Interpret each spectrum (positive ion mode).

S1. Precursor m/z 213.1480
57.0695,25(C4H9+) 127.0749,100(C7H11O2+) 139.0750,8(C8H11O2+) 153.1271,2
171.1373,7(C10H19O2+) 195.1150,3 195.1374,84(C12H19O2+) 213.1475,38(C12H21O3+ (precursor))
Result: Composition C12H21O3+; not identified further. Retention time: 7.7 min.

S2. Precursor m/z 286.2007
73.0280,3(C3H5O2+) 91.0385,1 102.0546,1 116.0702,2(C5H10NO2+)
158.1172,4(C8H16NO2+) 172.1328,16(C9H18NO2+) 173.1362,1 174.0757,2(C7H12NO4+)
230.1381,20(C11H20NO4+) 231.1415,2 244.1903,1(C13H26NO3+) 268.2631,1
286.2006,100(C15H28NO4+ (precursor))
Result: Ion formula probably C15H28NO4+. Retention time: 8.1 min.

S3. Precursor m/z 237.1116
111.0436,9(C6H7O2+) 111.0800,4 151.1113,4 153.0542,19(C8H9O3+)
177.1268,3 177.1633,5 179.1426,5 181.0490,23(C9H9O4+)
181.1217,4 191.1061,14(C12H15O2+) 209.1166,100(C12H17O3+) 219.1009,7(C13H15O3+)
219.1738,7 237.1106,40(C13H17O4+ (precursor))
Result: Composition C13H17O4+; not identified further. Retention time: 8.2 min.

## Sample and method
Source given for the study: environmental samples
Acquired on: Q Exactive
Sample: setting: GOSHIP cruise, Pacific, deep water (>500 m); material: deep seawater dissolved organic matter
Project: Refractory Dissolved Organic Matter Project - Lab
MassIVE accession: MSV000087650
